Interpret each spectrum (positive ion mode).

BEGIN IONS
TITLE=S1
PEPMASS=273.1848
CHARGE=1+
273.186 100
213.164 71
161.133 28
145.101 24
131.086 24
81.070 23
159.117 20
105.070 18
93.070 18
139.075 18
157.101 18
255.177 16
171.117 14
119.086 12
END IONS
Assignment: Composition C18H25O2+; not identified further. Estimated probability 1.00. Retention time: 8.7 min.
Peaks:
  m/z 273.186 C18H25O2+ precursor
  m/z 213.164 C16H21+ loss of C2H4O2
  m/z 171.117 C13H15+
  m/z 161.133 C12H17+
  m/z 159.117 C12H15+
  m/z 157.101 C12H13+
  m/z 145.101 C11H13+
  m/z 139.075 C8H11O2+
  m/z 131.086 C10H11+
  m/z 119.086 C9H11+
  m/z 105.070 C8H9+
  m/z 93.070 C7H9+
  m/z 81.070 C6H9+

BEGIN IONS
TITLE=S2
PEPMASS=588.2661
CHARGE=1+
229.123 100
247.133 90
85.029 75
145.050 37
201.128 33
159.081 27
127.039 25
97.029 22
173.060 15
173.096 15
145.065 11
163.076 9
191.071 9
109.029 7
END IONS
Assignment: Ion C27H42NO13+, likely [M+NH4]+ of C27H38O13; structure open. Estimated probability 0.99. Retention time: 9.2 min.
Peaks:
  m/z 247.133 C15H19O3+
  m/z 229.123 C15H17O2+
  m/z 201.128 C14H17O+
  m/z 191.071 C11H11O3+
  m/z 173.096 C12H13O+
  m/z 173.060 C11H9O2+
  m/z 163.076 C10H11O2+
  m/z 159.081 C11H11O+
  m/z 145.065 C10H9O+
  m/z 145.050 C6H9O4+
  m/z 127.039 C6H7O3+
  m/z 109.029 C6H5O2+
  m/z 97.029 C5H5O2+
  m/z 85.029 C4H5O2+

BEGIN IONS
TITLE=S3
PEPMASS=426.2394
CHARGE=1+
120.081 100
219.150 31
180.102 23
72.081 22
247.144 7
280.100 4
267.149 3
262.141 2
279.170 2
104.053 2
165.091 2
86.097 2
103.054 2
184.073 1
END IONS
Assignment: Ion C24H32N3O4+, likely [M+H]+ of C24H31N3O4; structure open. Likely class: Polypeptides. Estimated probability 0.99. Retention time: 8.7 min.
Ranked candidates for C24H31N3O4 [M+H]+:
  COC(=O)C(Cc1ccccc1)NC(=O)C(NC(=O)C(N)Cc1ccccc1)C(C)C (in silico), p=15%
  not listed, p=85%
Peaks:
  m/z 247.144 C14H19N2O2+
  m/z 219.150 C13H19N2O+
  m/z 180.102 C10H14NO2+
  m/z 120.081 C8H10N+
  m/z 72.081 C4H10N+

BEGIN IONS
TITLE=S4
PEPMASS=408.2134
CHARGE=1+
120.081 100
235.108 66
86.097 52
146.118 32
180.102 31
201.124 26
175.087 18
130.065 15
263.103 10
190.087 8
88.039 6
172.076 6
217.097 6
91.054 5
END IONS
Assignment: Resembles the [M+H]+ spectrum of 3-amino-4-((1-methoxy-1-oxo-3-phenylpropan-2-yl)amino)-2-oxobutanoic acid (COC(=O)C(Cc1ccccc1)NCC(N)C(=O)C(=O)O, m/z 295.1288); the precursor differs by +C6H11NO. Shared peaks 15, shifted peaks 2. Ion C20H30N3O6+, neutral C20H29N3O6. Treat the relationship as a lead only. Retention time: 8.6 min.
Peaks:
  m/z 263.103 C13H15N2O4+
  m/z 235.108 C12H15N2O3+
  m/z 217.097 C12H13N2O2+
  m/z 201.124 C9H17N2O3+
  m/z 190.087 C11H12NO2+
  m/z 180.102 C10H14NO2+
  m/z 175.087 C10H11N2O+
  m/z 172.076 C11H10NO+
  m/z 130.065 C9H8N+
  m/z 120.081 C8H10N+
  m/z 91.054 C7H7+
  m/z 88.039 C3H6NO2+

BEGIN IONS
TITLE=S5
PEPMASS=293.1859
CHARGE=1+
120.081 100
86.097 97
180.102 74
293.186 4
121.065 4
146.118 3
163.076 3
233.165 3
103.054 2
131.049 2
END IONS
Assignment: Composition C16H25N2O3+; not identified further. Estimated probability 1.00. Retention time: 8.4 min.
Peaks:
  m/z 293.186 C16H25N2O3+ precursor
  m/z 180.102 C10H14NO2+
  m/z 121.065 C8H9O+
  m/z 120.081 C8H10N+
  m/z 86.097 C5H12N+

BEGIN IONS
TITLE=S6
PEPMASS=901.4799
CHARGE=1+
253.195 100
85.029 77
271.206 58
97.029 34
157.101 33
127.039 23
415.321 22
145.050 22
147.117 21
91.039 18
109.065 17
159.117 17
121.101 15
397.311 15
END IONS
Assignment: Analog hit: Protodeltonin | CC(CCC1(O)OC2CC3C4CC=C5CC(OC6OC(CO)C(OC7OC(CO)C(O)C(O)C7O)C(O)C6OC6OC(C)C(O)C(O)C6O)CCC5(C)C4CCC3(C)C2C1C)COC1OC(CO)C(O)C(O)C1O | [M+H-H2O]+ | delta -146.0579 | -C6H10O4. (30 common, 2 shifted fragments) Ion formula C45H73O18+. The scaffold is a hypothesis. Retention time: 8.8 min.
Peaks:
  m/z 415.321 C27H43O3+
  m/z 397.311 C27H41O2+
  m/z 271.206 C19H27O+
  m/z 253.195 C19H25+
  m/z 159.117 C12H15+
  m/z 157.101 C12H13+
  m/z 147.117 C11H15+
  m/z 145.050 C6H9O4+
  m/z 127.039 C6H7O3+
  m/z 121.101 C9H13+
  m/z 109.065 C7H9O+
  m/z 97.029 C5H5O2+
  m/z 85.029 C4H5O2+

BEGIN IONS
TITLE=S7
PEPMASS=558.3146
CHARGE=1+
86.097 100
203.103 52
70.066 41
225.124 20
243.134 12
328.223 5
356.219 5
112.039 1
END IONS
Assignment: Ion C25H44N5O9+, likely [M+H]+ of C25H43N5O9; structure open. Estimated probability 0.93. Retention time: 9.2 min.
Peaks:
  m/z 356.219 C17H30N3O5+
  m/z 328.223 C16H30N3O4+
  m/z 243.134 C11H19N2O4+
  m/z 225.124 C11H17N2O3+
  m/z 203.103 C8H15N2O4+
  m/z 86.097 C5H12N+
  m/z 70.066 C4H8N+

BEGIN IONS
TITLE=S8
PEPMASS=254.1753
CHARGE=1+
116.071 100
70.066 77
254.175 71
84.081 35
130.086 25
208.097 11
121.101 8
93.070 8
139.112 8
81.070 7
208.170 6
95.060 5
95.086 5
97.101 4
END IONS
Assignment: Composition C14H24NO3+; not identified further. Estimated probability 1.00. Retention time: 8.8 min.
Peaks:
  m/z 254.175 C14H24NO3+ precursor
  m/z 208.170 C13H22NO+ loss of CH2O2
  m/z 139.112 C9H15O+
  m/z 130.086 C6H12NO2+
  m/z 121.101 C9H13+
  m/z 116.071 C5H10NO2+
  m/z 97.101 C7H13+
  m/z 95.086 C7H11+
  m/z 93.070 C7H9+
  m/z 84.081 C5H10N+
  m/z 81.070 C6H9+
  m/z 70.066 C4H8N+

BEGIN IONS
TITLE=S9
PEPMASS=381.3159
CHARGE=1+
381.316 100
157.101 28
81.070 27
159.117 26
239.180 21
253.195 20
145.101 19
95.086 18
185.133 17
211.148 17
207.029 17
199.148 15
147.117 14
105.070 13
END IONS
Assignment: Composition C27H41O+; not identified further. Estimated probability 1.00. Retention time: 8.8 min.
Peaks:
  m/z 381.316 C27H41O+ precursor
  m/z 253.195 C19H25+
  m/z 239.180 C18H23+
  m/z 211.148 C16H19+
  m/z 199.148 C15H19+
  m/z 185.133 C14H17+
  m/z 159.117 C12H15+
  m/z 157.101 C12H13+
  m/z 147.117 C11H15+
  m/z 145.101 C11H13+
  m/z 105.070 C8H9+
  m/z 95.086 C7H11+
  m/z 81.070 C6H9+

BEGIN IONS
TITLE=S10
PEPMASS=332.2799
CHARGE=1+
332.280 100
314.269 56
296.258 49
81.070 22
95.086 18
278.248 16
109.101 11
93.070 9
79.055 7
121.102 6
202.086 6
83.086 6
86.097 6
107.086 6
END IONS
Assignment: Ion C18H38NO4+, likely [M+H]+ of C18H37NO4; structure open. Estimated probability 0.87. Retention time: 8.4 min.
Peaks:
  m/z 332.280 C18H38NO4+ precursor
  m/z 314.269 C18H36NO3+ loss of H2O
  m/z 296.258 C18H34NO2+ loss of 2 H2O
  m/z 278.248 C18H32NO+ loss of 3 H2O
  m/z 121.102 C9H13+
  m/z 109.101 C8H13+
  m/z 107.086 C8H11+
  m/z 95.086 C7H11+
  m/z 93.070 C7H9+
  m/z 86.097 C5H12N+
  m/z 83.086 C6H11+
  m/z 81.070 C6H9+
  m/z 79.055 C6H7+

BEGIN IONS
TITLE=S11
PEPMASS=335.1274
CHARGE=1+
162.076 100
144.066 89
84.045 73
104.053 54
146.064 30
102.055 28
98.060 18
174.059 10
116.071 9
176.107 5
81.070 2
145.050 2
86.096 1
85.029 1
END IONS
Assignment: Ion C13H23N2O6S+, likely [M+H]+ of C13H22N2O6S; structure open. Estimated probability 0.93. Retention time: 8.4 min.
Ranked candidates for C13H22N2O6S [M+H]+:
  COC(=O)C(CCC(=O)O)NC(=O)C(CCSC)NC(C)=O (in silico), p=20%
  not listed, p=80%
Peaks:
  m/z 176.107 C11H14NO+
  m/z 174.059 C7H12NO2S+
  m/z 162.076 C6H12NO4+
  m/z 146.064 C6H12NOS+
  m/z 144.066 C6H10NO3+
  m/z 116.071 C5H10NO2+
  m/z 104.053 C4H10NS+
  m/z 102.055 C4H8NO2+
  m/z 98.060 C5H8NO+
  m/z 84.045 C4H6NO+

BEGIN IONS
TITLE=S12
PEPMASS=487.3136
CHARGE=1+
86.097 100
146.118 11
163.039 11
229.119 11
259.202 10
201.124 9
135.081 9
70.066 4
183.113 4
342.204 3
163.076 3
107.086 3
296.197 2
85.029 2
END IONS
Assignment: Ion C23H43N4O7+, likely [M+H]+ of C23H42N4O7; structure open. Estimated probability 0.98. Retention time: 8.7 min.
Peaks:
  m/z 259.202 C13H27N2O3+
  m/z 229.119 C10H17N2O4+
  m/z 201.124 C9H17N2O3+
  m/z 183.113 C9H15N2O2+
  m/z 163.039 C9H7O3+
  m/z 146.118 C7H16NO2+
  m/z 135.081 C9H11O+
  m/z 86.097 C5H12N+
  m/z 70.066 C4H8N+

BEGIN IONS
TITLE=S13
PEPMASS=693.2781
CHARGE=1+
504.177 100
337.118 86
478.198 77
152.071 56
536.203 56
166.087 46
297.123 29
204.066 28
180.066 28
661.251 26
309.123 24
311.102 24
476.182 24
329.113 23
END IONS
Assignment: Ion C35H41N4O11+, likely [M+H]+ of C35H40N4O11; structure open. Estimated probability 0.91. Retention time: 9.2 min.
Peaks:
  m/z 661.251 C34H37N4O10+ loss of CH4O
  m/z 536.203 C28H30N3O8+
  m/z 504.177 C27H26N3O7+
  m/z 478.198 C26H28N3O6+
  m/z 476.182 C26H26N3O6+
  m/z 337.118 C19H17N2O4+
  m/z 329.113 C17H17N2O5+
  m/z 311.102 C17H15N2O4+
  m/z 309.123 C18H17N2O3+
  m/z 297.123 C17H17N2O3+
  m/z 204.066 C11H10NO3+
  m/z 180.066 C9H10NO3+
  m/z 166.087 C9H12NO2+
  m/z 152.071 C8H10NO2+

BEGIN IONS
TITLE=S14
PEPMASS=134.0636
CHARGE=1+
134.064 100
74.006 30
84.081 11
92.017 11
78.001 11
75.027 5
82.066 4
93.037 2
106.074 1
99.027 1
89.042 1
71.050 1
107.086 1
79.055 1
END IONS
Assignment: Composition C5H12NOS+; not identified further. Estimated probability 1.00. Retention time: 8.4 min.
Peaks:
  m/z 134.064 C5H12NOS+ precursor
  m/z 93.037 C3H9OS+ loss of C2H3N
  m/z 92.017 C2H6NOS+ loss of C3H6
  m/z 84.081 C5H10N+ loss of H2OS
  m/z 82.066 C5H8N+ loss of H4OS
  m/z 78.001 CH4NOS+ loss of C4H8
  m/z 75.027 C3H7S+ loss of C2H5NO
  m/z 74.006 C2H4NS+ loss of C3H8O

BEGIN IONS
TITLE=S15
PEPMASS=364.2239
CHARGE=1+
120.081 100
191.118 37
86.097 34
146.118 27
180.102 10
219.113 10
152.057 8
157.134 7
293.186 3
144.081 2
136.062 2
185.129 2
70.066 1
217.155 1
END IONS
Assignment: Ion C19H30N3O4+, likely [M+H]+ of C19H29N3O4; structure open. Likely class: Polypeptides. Estimated probability 0.98. Retention time: 8.5 min.
Ranked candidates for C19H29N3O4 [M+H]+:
  COC(=O)C(CC(C)C)NC(=O)C(Cc1ccccc1)NC(=O)C(C)N (in silico), p=14%
  not listed, p=86%
Peaks:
  m/z 219.113 C12H15N2O2+
  m/z 191.118 C11H15N2O+
  m/z 180.102 C10H14NO2+
  m/z 157.134 C8H17N2O+
  m/z 146.118 C7H16NO2+
  m/z 120.081 C8H10N+
  m/z 86.097 C5H12N+

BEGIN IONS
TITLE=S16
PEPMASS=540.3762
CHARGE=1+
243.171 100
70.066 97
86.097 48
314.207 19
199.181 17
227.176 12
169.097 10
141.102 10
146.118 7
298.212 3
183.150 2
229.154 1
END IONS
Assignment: Ion C27H50N5O6+, likely [M+H]+ of C27H49N5O6; structure open. Estimated probability 0.98. Retention time: 8.6 min.
Peaks:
  m/z 314.207 C15H28N3O4+
  m/z 243.171 C12H23N2O3+
  m/z 227.176 C12H23N2O2+
  m/z 199.181 C11H23N2O+
  m/z 169.097 C8H13N2O2+
  m/z 146.118 C7H16NO2+
  m/z 141.102 C7H13N2O+
  m/z 86.097 C5H12N+
  m/z 70.066 C4H8N+

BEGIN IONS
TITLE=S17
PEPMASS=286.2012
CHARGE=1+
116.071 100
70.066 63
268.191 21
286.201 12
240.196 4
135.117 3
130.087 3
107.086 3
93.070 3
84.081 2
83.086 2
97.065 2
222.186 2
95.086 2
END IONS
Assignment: Composition C15H28NO4+; not identified further. Estimated probability 1.00. Retention time: 9.0 min.
Peaks:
  m/z 286.201 C15H28NO4+ precursor
  m/z 268.191 C15H26NO3+ loss of H2O
  m/z 240.196 C14H26NO2+ loss of CH2O2
  m/z 116.071 C5H10NO2+
  m/z 70.066 C4H8N+

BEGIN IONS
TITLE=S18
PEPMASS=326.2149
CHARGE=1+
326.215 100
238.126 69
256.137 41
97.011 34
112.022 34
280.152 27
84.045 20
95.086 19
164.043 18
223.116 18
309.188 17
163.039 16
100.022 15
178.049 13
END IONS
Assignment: Composition C18H32NO2S+; not identified further. Estimated probability 0.94. Retention time: 9.0 min.
Peaks:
  m/z 326.215 C18H32NO2S+ precursor
  m/z 309.188 C18H29O2S+ loss of NH3
  m/z 256.137 C13H22NO2S+ loss of C5H10
  m/z 238.126 C13H20NOS+ loss of C5H12O
  m/z 223.116 C13H19OS+
  m/z 112.022 C5H6NS+
  m/z 100.022 C4H6NS+
  m/z 97.011 C5H5S+
  m/z 95.086 C7H11+
  m/z 84.045 C4H6NO+

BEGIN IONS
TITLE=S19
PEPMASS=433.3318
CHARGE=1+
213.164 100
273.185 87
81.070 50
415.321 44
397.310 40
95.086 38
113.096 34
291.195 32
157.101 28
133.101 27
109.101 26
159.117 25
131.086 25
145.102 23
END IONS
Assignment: Composition C27H45O4+; not identified further. Estimated probability 0.99. Retention time: 8.7 min.
Peaks:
  m/z 415.321 C27H43O3+ loss of H2O
  m/z 397.310 C27H41O2+ loss of 2 H2O
  m/z 291.195 C18H27O3+
  m/z 273.185 C18H25O2+
  m/z 213.164 C16H21+
  m/z 159.117 C12H15+
  m/z 157.101 C12H13+
  m/z 145.102 C11H13+
  m/z 133.101 C10H13+
  m/z 131.086 C10H11+
  m/z 113.096 C7H13O+
  m/z 109.101 C8H13+
  m/z 95.086 C7H11+
  m/z 81.070 C6H9+

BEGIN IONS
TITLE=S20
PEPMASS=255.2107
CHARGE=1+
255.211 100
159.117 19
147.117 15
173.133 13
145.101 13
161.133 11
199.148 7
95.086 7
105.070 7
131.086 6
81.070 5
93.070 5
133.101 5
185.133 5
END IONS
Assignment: Composition C19H27+; not identified further. Estimated probability 1.00. Retention time: 8.8 min.
Peaks:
  m/z 255.211 C19H27+ precursor
  m/z 199.148 C15H19+ loss of C4H8
  m/z 185.133 C14H17+ loss of C5H10
  m/z 173.133 C13H17+ loss of C6H10
  m/z 161.133 C12H17+ loss of C7H10
  m/z 159.117 C12H15+ loss of C7H12
  m/z 147.117 C11H15+
  m/z 145.101 C11H13+
  m/z 133.101 C10H13+
  m/z 131.086 C10H11+
  m/z 105.070 C8H9+
  m/z 95.086 C7H11+
  m/z 93.070 C7H9+
  m/z 81.070 C6H9+

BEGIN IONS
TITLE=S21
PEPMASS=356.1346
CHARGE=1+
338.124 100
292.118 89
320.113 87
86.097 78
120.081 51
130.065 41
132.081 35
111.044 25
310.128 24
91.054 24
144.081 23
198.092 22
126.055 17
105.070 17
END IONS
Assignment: Ion C16H22NO8+, likely [M+H]+ of C16H21NO8; structure open. Estimated probability 0.97. Retention time: 9.2 min.
Ranked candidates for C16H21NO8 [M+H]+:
  COC1C(C(=O)NC(Cc2ccccc2)C(=O)O)OC(O)C(O)C1O (in silico), p=10%
  COC1C(O)OC(C(=O)NC(Cc2ccccc2)C(=O)O)C(O)C1O (in silico), p=3%
  not listed, p=87%
Peaks:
  m/z 338.124 C16H20NO7+ loss of H2O
  m/z 320.113 C16H18NO6+ loss of 2 H2O
  m/z 310.128 C15H20NO6+ loss of CH2O2
  m/z 292.118 C15H18NO5+ loss of CH2O2 + H2O
  m/z 198.092 C13H12NO+
  m/z 144.081 C10H10N+
  m/z 132.081 C9H10N+
  m/z 130.065 C9H8N+
  m/z 126.055 C6H8NO2+
  m/z 120.081 C8H10N+
  m/z 111.044 C6H7O2+
  m/z 105.070 C8H9+
  m/z 91.054 C7H7+
  m/z 86.097 C5H12N+

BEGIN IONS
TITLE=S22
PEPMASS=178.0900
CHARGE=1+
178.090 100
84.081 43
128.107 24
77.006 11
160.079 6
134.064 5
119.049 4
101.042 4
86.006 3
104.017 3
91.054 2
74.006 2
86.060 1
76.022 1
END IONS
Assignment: Ion formula probably C7H16NO2S+. Estimated probability 0.64. Retention time: 8.5 min.
Peaks:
  m/z 178.090 C7H16NO2S+ precursor
  m/z 160.079 C7H14NOS+ loss of H2O
  m/z 134.064 C5H12NOS+ loss of C2H4O
  m/z 128.107 C7H14NO+ loss of H2OS
  m/z 104.017 C3H6NOS+ loss of C4H10O
  m/z 101.042 C5H9S+ loss of C2H7NO2
  m/z 91.054 C7H7+ loss of H9NO2S
  m/z 86.006 C3H4NS+ loss of C4H12O2
  m/z 84.081 C5H10N+ loss of C2H6O2S
  m/z 77.006 C2H5OS+
  m/z 74.006 C2H4NS+

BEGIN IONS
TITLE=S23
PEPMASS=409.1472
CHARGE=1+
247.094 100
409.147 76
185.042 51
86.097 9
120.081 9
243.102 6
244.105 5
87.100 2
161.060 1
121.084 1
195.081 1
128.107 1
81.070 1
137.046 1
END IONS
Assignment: Ion C18H26NaO9+, likely [M+Na]+ of C18H26O9; structure open. Estimated probability 0.99. Retention time: 8.9 min.
Peaks:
  m/z 409.147 C18H26NaO9+ precursor
  m/z 247.094 C12H16NaO4+
  m/z 243.102 C15H15O3+
  m/z 185.042 C6H10NaO5+

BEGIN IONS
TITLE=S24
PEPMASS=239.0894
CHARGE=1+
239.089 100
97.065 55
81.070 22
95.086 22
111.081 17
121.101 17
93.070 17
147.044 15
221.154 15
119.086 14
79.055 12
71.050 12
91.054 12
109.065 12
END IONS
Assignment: Ion C10H16NaO5+, likely [M+Na]+ of C10H16O5; structure open. Estimated probability 0.91. Retention time: 9.0 min.
Peaks:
  m/z 239.089 C10H16NaO5+ precursor
  m/z 147.044 C9H7O2+ loss of CH9NaO3
  m/z 121.101 C9H13+
  m/z 119.086 C9H11+
  m/z 111.081 C7H11O+
  m/z 109.065 C7H9O+
  m/z 97.065 C6H9O+
  m/z 95.086 C7H11+
  m/z 93.070 C7H9+
  m/z 91.054 C7H7+
  m/z 81.070 C6H9+
  m/z 79.055 C6H7+
  m/z 71.050 C4H7O+

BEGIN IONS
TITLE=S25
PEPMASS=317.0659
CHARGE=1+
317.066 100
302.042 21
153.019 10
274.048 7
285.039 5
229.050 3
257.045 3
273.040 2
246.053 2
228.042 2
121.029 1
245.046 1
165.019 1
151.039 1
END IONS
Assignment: [M+H]+ of Tamarixetin (C16H12O7); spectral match. COc1ccc(-c2oc3cc(O)cc(O)c3c(=O)c2O)cc1O Could also be Isorhamnetin (COc1cc(-c2oc3cc(O)cc(O)c3c(=O)c2O)ccc1O). Retention time: 8.5 min.
Peaks:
  m/z 317.066 C16H13O7+ precursor
  m/z 302.042 C15H10O7+•
  m/z 285.039 C15H9O6+ loss of CH4O
  m/z 274.048 C14H10O6+•
  m/z 273.040 C14H9O6+ loss of C2H4O
  m/z 257.045 C14H9O5+ loss of C2H4O2
  m/z 246.053 C13H10O5+•
  m/z 245.046 C13H9O5+ loss of C3H4O2
  m/z 229.050 C13H9O4+ loss of C3H4O3
  m/z 165.019 C8H5O4+
  m/z 153.019 C7H5O4+
  m/z 151.039 C8H7O3+
  m/z 121.029 C7H5O2+

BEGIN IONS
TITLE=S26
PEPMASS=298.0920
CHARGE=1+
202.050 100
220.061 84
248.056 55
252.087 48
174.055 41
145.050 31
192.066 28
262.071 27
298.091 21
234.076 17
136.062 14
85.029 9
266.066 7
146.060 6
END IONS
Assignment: Ion C13H16NO7+, likely [M+H]+ of C13H15NO7; structure open. Likely class: Carboxylic acids and derivatives. Estimated probability 1.00. Retention time: 9.1 min.
Peaks:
  m/z 298.091 C13H16NO7+ precursor
  m/z 266.066 C12H12NO6+ loss of CH4O
  m/z 262.071 C13H12NO5+ loss of 2 H2O
  m/z 252.087 C12H14NO5+ loss of CH2O2
  m/z 248.056 C12H10NO5+ loss of CH6O2
  m/z 234.076 C12H12NO4+ loss of CH2O2 + H2O
  m/z 220.061 C11H10NO4+ loss of C2H6O3
  m/z 202.050 C11H8NO3+ loss of C2H8O4
  m/z 192.066 C10H10NO3+
  m/z 174.055 C10H8NO2+
  m/z 146.060 C9H8NO+
  m/z 145.050 C6H9O4+
  m/z 85.029 C4H5O2+

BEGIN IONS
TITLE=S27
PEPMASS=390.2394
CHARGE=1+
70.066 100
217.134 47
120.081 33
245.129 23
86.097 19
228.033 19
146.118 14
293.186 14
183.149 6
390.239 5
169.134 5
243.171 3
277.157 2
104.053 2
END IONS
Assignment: Ion C21H32N3O4+, likely [M+H]+ of C21H31N3O4; structure open. Estimated probability 0.99. Retention time: 8.6 min.
Ranked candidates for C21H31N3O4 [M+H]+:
  COC(=O)C(CC(C)C)NC(=O)C(Cc1ccccc1)NC(=O)C1CCCN1 (in silico), p=11%
  CCC(C)C(NC(=O)C(Cc1ccccc1)NC(=O)C1CCCN1)C(=O)OC (in silico), p=6%
  not listed, p=83%
Peaks:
  m/z 390.239 C21H32N3O4+ precursor
  m/z 293.186 C16H25N2O3+ loss of C5H7NO
  m/z 245.129 C14H17N2O2+
  m/z 217.134 C13H17N2O+
  m/z 183.149 C10H19N2O+
  m/z 169.134 C9H17N2O+
  m/z 146.118 C7H16NO2+
  m/z 120.081 C8H10N+
  m/z 86.097 C5H12N+
  m/z 70.066 C4H8N+

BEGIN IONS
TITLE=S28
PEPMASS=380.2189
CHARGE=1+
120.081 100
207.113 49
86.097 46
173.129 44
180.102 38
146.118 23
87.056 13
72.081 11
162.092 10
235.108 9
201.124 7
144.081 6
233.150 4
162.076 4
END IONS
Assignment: Ion C19H30N3O5+, likely [M+H]+ of C19H29N3O5; structure open. Estimated probability 0.96. Retention time: 8.4 min.
Ranked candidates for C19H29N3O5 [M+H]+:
  COC(=O)C(CC(C)C)NC(=O)C(Cc1ccccc1)NC(=O)C(N)CO (in silico), p=14%
  CCC(C)C(NC(=O)C(Cc1ccccc1)NC(=O)C(N)CO)C(=O)OC (in silico), p=9%
  not listed, p=77%
Peaks:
  m/z 235.108 C12H15N2O3+
  m/z 233.150 C10H21N2O4+
  m/z 207.113 C11H15N2O2+
  m/z 201.124 C9H17N2O3+
  m/z 180.102 C10H14NO2+
  m/z 173.129 C8H17N2O2+
  m/z 162.092 C10H12NO+
  m/z 146.118 C7H16NO2+
  m/z 144.081 C10H10N+
  m/z 120.081 C8H10N+
  m/z 87.056 C3H7N2O+
  m/z 86.097 C5H12N+
  m/z 72.081 C4H10N+

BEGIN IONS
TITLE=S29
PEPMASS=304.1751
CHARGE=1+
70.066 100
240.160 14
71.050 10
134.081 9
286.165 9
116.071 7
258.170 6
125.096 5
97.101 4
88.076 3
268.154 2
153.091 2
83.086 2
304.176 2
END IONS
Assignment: Ion C14H26NO6+, likely [M+H]+ of C14H25NO6; structure open. Estimated probability 0.99. Retention time: 8.9 min.
Ranked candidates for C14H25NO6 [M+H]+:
  O=C(O)CCCCCCCC(=O)NC(CCCO)C(=O)O (in silico), p=11%
  not listed, p=89%
Peaks:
  m/z 304.176 C14H26NO6+ precursor
  m/z 286.165 C14H24NO5+ loss of H2O
  m/z 258.170 C13H24NO4+ loss of CH2O2
  m/z 240.160 C13H22NO3+ loss of CH2O2 + H2O
  m/z 134.081 C5H12NO3+
  m/z 125.096 C8H13O+
  m/z 116.071 C5H10NO2+
  m/z 71.050 C4H7O+
  m/z 70.066 C4H8N+

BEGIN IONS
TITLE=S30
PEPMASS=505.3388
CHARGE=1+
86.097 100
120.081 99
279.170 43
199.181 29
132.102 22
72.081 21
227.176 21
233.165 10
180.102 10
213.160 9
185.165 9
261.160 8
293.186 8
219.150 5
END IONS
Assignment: Ion C27H45N4O5+, likely [M+H]+ of C27H44N4O5; structure open. Estimated probability 0.98. Retention time: 8.9 min.
Peaks:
  m/z 293.186 C16H25N2O3+
  m/z 279.170 C15H23N2O3+
  m/z 261.160 C15H21N2O2+
  m/z 233.165 C14H21N2O+
  m/z 227.176 C12H23N2O2+
  m/z 219.150 C13H19N2O+
  m/z 213.160 C11H21N2O2+
  m/z 199.181 C11H23N2O+
  m/z 185.165 C10H21N2O+
  m/z 180.102 C10H14NO2+
  m/z 132.102 C6H14NO2+
  m/z 120.081 C8H10N+
  m/z 86.097 C5H12N+
  m/z 72.081 C4H10N+

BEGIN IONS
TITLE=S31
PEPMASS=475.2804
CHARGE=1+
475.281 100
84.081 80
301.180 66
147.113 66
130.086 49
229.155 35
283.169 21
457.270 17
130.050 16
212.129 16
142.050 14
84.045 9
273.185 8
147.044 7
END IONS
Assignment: Ion formula probably C26H39N2O6+. Estimated probability 0.53. Retention time: 8.9 min.
Peaks:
  m/z 475.281 C26H39N2O6+ precursor
  m/z 457.270 C26H37N2O5+ loss of H2O
  m/z 301.180 C19H25O3+
  m/z 283.169 C19H23O2+
  m/z 273.185 C18H25O2+
  m/z 229.155 C11H21N2O3+
  m/z 212.129 C11H18NO3+
  m/z 147.113 C6H15N2O2+
  m/z 147.044 C9H7O2+
  m/z 142.050 C6H8NO3+
  m/z 130.086 C6H12NO2+
  m/z 130.050 C5H8NO3+
  m/z 84.081 C5H10N+
  m/z 84.045 C4H6NO+

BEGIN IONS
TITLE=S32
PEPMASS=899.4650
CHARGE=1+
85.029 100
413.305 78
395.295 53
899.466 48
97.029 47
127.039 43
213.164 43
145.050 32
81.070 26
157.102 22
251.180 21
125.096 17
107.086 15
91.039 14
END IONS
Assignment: Composition C45H71O18+; not identified further. Likely class: Steroids and steroid derivatives. Estimated probability 0.97. Retention time: 8.8 min.
Peaks:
  m/z 899.466 C45H71O18+ precursor
  m/z 413.305 C27H41O3+
  m/z 395.295 C27H39O2+
  m/z 251.180 C19H23+
  m/z 213.164 C16H21+
  m/z 157.102 C12H13+
  m/z 145.050 C6H9O4+
  m/z 127.039 C6H7O3+
  m/z 125.096 C8H13O+
  m/z 107.086 C8H11+
  m/z 97.029 C5H5O2+
  m/z 91.039 C3H7O3+
  m/z 85.029 C4H5O2+
  m/z 81.070 C6H9+

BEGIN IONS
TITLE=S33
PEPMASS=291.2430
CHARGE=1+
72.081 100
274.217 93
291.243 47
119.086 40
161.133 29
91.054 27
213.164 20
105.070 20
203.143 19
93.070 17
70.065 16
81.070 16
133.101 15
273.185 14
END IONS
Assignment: Ion C18H31N2O+, likely [M+H]+ of C18H30N2O; structure open. Estimated probability 0.72. Retention time: 8.7 min.
Peaks:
  m/z 291.243 C18H31N2O+ precursor
  m/z 274.217 C18H28NO+ loss of NH3
  m/z 213.164 C16H21+ loss of C2H10N2O
  m/z 203.143 C14H19O+ loss of C4H12N2
  m/z 161.133 C12H17+
  m/z 133.101 C10H13+
  m/z 119.086 C9H11+
  m/z 105.070 C8H9+
  m/z 93.070 C7H9+
  m/z 91.054 C7H7+
  m/z 81.070 C6H9+
  m/z 72.081 C4H10N+
  m/z 70.065 C4H8N+

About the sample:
Organism: Solanum lycopersicum
Instrument: Q Exactive
Method: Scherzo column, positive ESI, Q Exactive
Material: Endocarp
Extract: methanol-water (1:1)
Data set: Tomato Endophyte Positive Mode
Tags: Tomato, Endophyte
